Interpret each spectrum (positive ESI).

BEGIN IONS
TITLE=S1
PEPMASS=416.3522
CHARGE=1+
416.3525 100 precursor
398.3426 11 C27H44NO+ (H2O lost)
373.1833 2
273.2211 7 C19H29O+
272.2092 2
255.2106 9 C19H27+
173.1322 2 C13H17+
161.1325 21 C12H17+
159.1168 4 C12H15+
147.1168 5 C11H15+
145.1012 3 C11H13+
133.1011 2 C10H13+
126.1276 4 C8H16N+
124.1120 3 C8H14N+
119.0853 2 C9H11+
114.0912 2 C6H12NO+
109.1011 2 C8H13+
107.0854 3 C8H11+
105.0699 3 C8H9+
93.0698 2 C7H9+
81.0700 2 C6H9+
70.0654 4 C4H8N+
END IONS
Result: Putatively Tomatidine (C27H45NO2, [M+H]+): C1CC2(NCC1C)OC1CC3C4CCC5CC(O)CCC5(C)C4CCC3(C)C1C2C. RT 9.2 min.

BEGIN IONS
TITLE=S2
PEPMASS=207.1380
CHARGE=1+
207.1380 77 precursor
192.1144 14 C12H16O2+•
165.0911 100 C10H13O2+ (C3H6 lost)
153.0910 24 C9H13O2+ (C4H6 lost)
152.0832 11 C9H12O2+•
151.0754 20 C9H11O2+ (C4H8 lost)
137.0961 13 C9H13O+ (C4H6O lost)
135.0804 5 C9H11O+ (C4H8O lost)
123.0804 4 C8H11O+ (C5H8O lost)
END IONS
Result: Likely formula C13H18O2 ([M+H]+, ion C13H19O2+). RT 9.2 min.
Ranked candidates for C13H18O2 [M+H]+: 2,2,4,6,7-pentamethyl-3H-1-benzofuran-5-ol, Cc1c(C)c2c(c(C)c1O)CC(C)(C)O2: 0.08; 2,5,7,8-tetramethyl-3,4-dihydro-2H-chromen-6-ol, Cc1c(C)c2c(c(C)c1O)CCC(C)O2: 0.04; other: 0.88

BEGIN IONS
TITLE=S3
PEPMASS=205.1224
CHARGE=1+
205.1224 100 precursor
190.0988 27 C12H14O2+•
187.1118 13 C13H15O+ (H2O lost)
177.1274 9 C12H17O+ (CO lost)
175.0754 5 C11H11O2+ (C2H6 lost)
172.0882 6 C12H12O+•
163.1118 3 C11H15O+ (C2H2O lost)
163.0752 2 C10H11O2+ (C3H6 lost)
161.0962 5 C11H13O+ (C2H4O lost)
159.1169 8 C12H15+ (CH2O2 lost)
149.0962 19 C10H13O+ (C3H4O lost)
144.0934 3
136.0883 2
135.0804 7 C9H11O+ (C4H6O lost)
131.0855 2 C10H11+ (C3H6O2 lost)
125.0597 2 C7H9O2+ (C6H8 lost)
121.1011 2
119.0855 2 C9H11+ (C4H6O2 lost)
117.0699 1 C9H9+ (C4H8O2 lost)
107.0855 2 C8H11+ (C5H6O2 lost)
105.0698 2 C8H9+
91.0541 1 C7H7+
END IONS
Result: Ion formula C13H17O2+; adduct and structure open. RT 9.2 min.

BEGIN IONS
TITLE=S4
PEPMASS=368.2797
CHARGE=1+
368.2801 100 precursor
350.2687 30 C21H36NO3+ (H2O lost)
280.1897 15 C16H26NO3+ (C5H12O lost)
258.1701 6 C13H24NO4+
198.1494 6 C11H20NO2+
177.0546 43 C10H9O3+
145.0283 16 C9H5O2+
138.0912 8 C8H12NO+
119.0856 7 C9H11+
116.1069 13 C6H14NO+
109.1011 6 C8H13+
107.0856 9 C8H11+
105.0700 6 C8H9+
102.0913 76 C5H12NO+
97.1013 6 C7H13+
95.0855 10 C7H11+
95.0491 12 C6H7O+
93.0700 10 C7H9+
91.0542 8 C7H7+
84.0810 8 C5H10N+
81.0700 13 C6H9+
79.0544 8 C6H7+
END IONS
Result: Ion formula C21H38NO4+; adduct and structure open. RT 9.3 min.

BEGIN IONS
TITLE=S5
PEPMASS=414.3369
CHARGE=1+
414.3360 100 precursor
396.3261 3 C27H42NO+ (H2O lost)
273.2209 11 C19H29O+
255.2108 11 C19H27+
173.1325 2 C13H17+
161.1326 14 C12H17+
159.1171 4 C12H15+
149.1328 2 C11H17+
147.1170 5 C11H15+
145.1012 3 C11H13+
142.1227 3 C8H16NO+
135.1168 3 C10H15+
133.1012 2 C10H13+
121.1014 3
119.0855 2 C9H11+
109.1013 2 C8H13+
107.0855 3 C8H11+
105.0698 2 C8H9+
95.0856 3 C7H11+
93.0701 2 C7H9+
91.0543 2 C7H7+
81.0701 2 C6H9+
END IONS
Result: Likely formula C27H43NO2 ([M+H]+, ion C27H44NO2+). Class: Steroids and steroid derivatives. RT 9.2 min.
Ranked candidates for C27H43NO2 [M+H]+: CC1CNC2=C(C1)OC1CC3C4CCC5CC(O)CCC5(C)C4CCC3(C)C1C2C: 0.10; CC1C=CC2(NC1)OC1CC3C4CCC5CC(O)CCC5(C)C4CCC3(C)C1C2C (in silico): 0.07; CC1CN=C(C(C)C2CCC3C4CCC5CC(O)CCC5(C)C4CCC23C)C(=O)C1: 0.04; other: 0.79

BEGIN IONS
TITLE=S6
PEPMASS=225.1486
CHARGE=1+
225.1483 27 precursor
207.1381 14 C13H19O2+ (H2O lost)
183.1380 57 C11H19O2+ (C2H2O lost)
167.1068 36 C10H15O2+ (C3H6O lost)
165.1275 18 C11H17O+ (C2H4O2 lost)
165.0911 24 C10H13O2+ (C3H8O lost)
160.9870 14
149.0962 14 C10H13O+ (C3H8O2 lost)
147.1167 10 C11H15+ (C2H6O3 lost)
137.9710 19
125.0962 10 C8H13O+
123.1168 21 C9H15+
123.0804 21 C8H11O+
121.1012 16
119.9605 9
109.0648 28 C7H9O+
107.0855 36 C8H11+
101.9499 12
99.0441 100 C5H7O2+
97.0648 16 C6H9O+
95.0855 11 C7H11+
71.0494 19 C4H7O+
END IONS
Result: Ion formula C13H21O3+; adduct and structure open. RT 9.2 min.

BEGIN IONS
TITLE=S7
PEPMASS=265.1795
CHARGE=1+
265.1793 98 precursor
247.1691 100 C16H23O2+ (H2O lost)
229.1585 36 C16H21O+ (2 H2O lost)
201.1635 33 C15H21+ (CH2O2 + H2O lost)
149.0961 55 C10H13O+
145.1012 37 C11H13+
135.0804 39 C9H11O+
133.1013 30 C10H13+
131.0854 36 C10H11+
121.1012 25
119.0855 29 C9H11+
117.0697 24 C9H9+
107.0855 64 C8H11+
105.0699 35 C8H9+
97.0647 28 C6H9O+
95.0855 47 C7H11+
95.0490 27 C6H7O+
93.0699 49 C7H9+
91.0542 41 C7H7+
83.0856 26 C6H11+
81.0700 61 C6H9+
79.0544 53 C6H7+
END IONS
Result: Ion formula C16H25O3+; adduct and structure open. RT 9.2 min.

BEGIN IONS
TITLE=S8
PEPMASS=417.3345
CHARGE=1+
399.3257 21 C27H43O2+ (H2O lost)
273.2209 31 C19H29O+
255.2108 15 C19H27+
233.1900 15 C16H25O+
215.1796 100 C16H23+
161.1325 34 C12H17+
159.1170 19 C12H15+
151.1118 18 C10H15O+
147.1168 16 C11H15+
145.1012 12 C11H13+
133.1011 15 C10H13+
127.1117 24 C8H15O+
125.0961 36 C8H13O+
123.1168 21 C9H15+
121.1011 15
119.0856 14 C9H11+
109.1012 49 C8H13+
107.0855 20 C8H11+
105.0698 16 C8H9+
95.0855 14 C7H11+
85.0648 12 C5H9O+
81.0700 32 C6H9+
END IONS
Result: Likely formula C27H44O3 ([M+H]+, ion C27H45O3+). RT 9.2 min.
Ranked candidates for C27H44O3 [M+H]+: CC1CCC2(OC1)OC1CC3C4CCC5CCC(O)CC5(C)C4CCC3(C)C1C2C: 0.09; CC1=C(CCC(C)CO)OC2CC3C4CCC5CC(O)CCC5(C)C4CCC3(C)C12: 0.04; CC1CCC2(OC1)OC1CC3C4CCC5CCCCC5(C)C4CCC3(C)C1(O)C2C: 0.04; Spirostan-23-ol, CC1COC2(OC3CC4C5CCC6CCCCC6(C)C5CCC4(C)C3C2C)C(O)C1: 0.04; other: 0.79

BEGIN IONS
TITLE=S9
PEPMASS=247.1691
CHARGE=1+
247.1691 100 precursor
229.1587 28 C16H21O+ (H2O lost)
211.1482 12 C16H19+ (2 H2O lost)
201.1638 13 C15H21+ (CH2O2 lost)
187.1483 10 C14H19+ (C2H4O2 lost)
169.1012 9 C13H13+ (C3H10O2 lost)
163.1117 7 C11H15O+ (C5H8O lost)
159.1170 9 C12H15+ (C4H8O2 lost)
149.0961 16 C10H13O+ (C6H10O lost)
145.1012 24 C11H13+
135.0803 10 C9H11O+
133.1012 18 C10H13+
131.0855 15 C10H11+
119.0856 20 C9H11+
117.0698 9 C9H9+
107.0856 10 C8H11+
105.0698 24 C8H9+
95.0855 11 C7H11+
93.0699 12 C7H9+
91.0542 22 C7H7+
81.0700 16 C6H9+
79.0544 11 C6H7+
END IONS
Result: Ion formula C16H23O2+; adduct and structure open. Possibly an in-source product of S7. RT 9.2 min.

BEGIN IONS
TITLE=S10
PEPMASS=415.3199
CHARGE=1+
415.3204 100 precursor
397.3095 11 C27H41O2+ (H2O lost)
317.2472 5 C21H33O2+ (C6H10O lost)
271.2052 6 C19H27O+
215.1796 47 C16H23+
213.1638 7 C16H21+
181.1223 5 C11H17O2+
163.1118 5 C11H15O+
159.1169 7 C12H15+
147.1169 5 C11H15+
145.1012 7 C11H13+
139.1117 6 C9H15O+
133.1012 6 C10H13+
125.0961 8 C8H13O+
121.1012 10
119.0855 7 C9H11+
109.1012 7 C8H13+
107.0855 9 C8H11+
105.0699 6 C8H9+
95.0855 8 C7H11+
93.0699 6 C7H9+
81.0700 8 C6H9+
END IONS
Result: Ion formula C27H43O3+; adduct and structure open. RT 9.3 min.

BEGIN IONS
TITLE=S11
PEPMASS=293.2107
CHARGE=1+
293.2105 64 precursor
275.2000 37 C18H27O2+ (H2O lost)
177.1276 10 C12H17O+
159.1168 8 C12H15+
151.1118 100 C10H15O+
149.0960 7 C10H13O+
147.0441 38 C9H7O2+
145.1012 7 C11H13+
133.1012 10 C10H13+
121.1012 11
119.0856 9 C9H11+
109.1012 10 C8H13+
107.0856 22 C8H11+
105.0700 14 C8H9+
99.0804 7 C6H11O+
95.0855 13 C7H11+
95.0492 20 C6H7O+
93.0699 15 C7H9+
91.0542 12 C7H7+
81.0700 17 C6H9+
81.0336 14 C5H5O+
79.0545 13 C6H7+
END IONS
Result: Ion formula C18H29O3+; adduct and structure open. RT 9.3 min.

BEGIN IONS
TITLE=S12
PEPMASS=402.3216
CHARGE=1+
402.3213 100 precursor
384.3106 28 C22H42NO4+ (H2O lost)
356.2797 33 C20H38NO4+ (C2H6O lost)
338.2686 21 C20H36NO3+ (C2H8O2 lost)
244.1541 33 C12H22NO4+
242.1749 13 C13H24NO3+
226.1438 29
216.1597 9 C11H22NO3+
208.1331 22 C12H18NO2+
198.1487 34 C11H20NO2+
190.1229 5 C12H16NO+
158.1540 73 C9H20NO+
149.0233 8
143.1430 27 C9H19O+
109.1012 6 C8H13+
98.0600 6 C5H8NO+
97.1012 53 C7H13+
95.0855 6 C7H11+
93.0698 5 C7H9+
81.0700 7 C6H9+
74.0602 5 C3H8NO+
72.0446 8 C3H6NO+
END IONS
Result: Tentative composition C22H44NO5+. RT 9.3 min.

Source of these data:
Organism: Solanum lycopersicum
Instrument: Q Exactive
Study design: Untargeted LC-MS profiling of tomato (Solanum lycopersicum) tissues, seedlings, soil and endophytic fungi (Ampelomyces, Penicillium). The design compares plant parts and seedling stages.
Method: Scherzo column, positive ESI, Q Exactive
Time: 48h
Material: Seedling
Extract: methanol-water (1:1)
Project: Tomato Endophyte Positive Mode
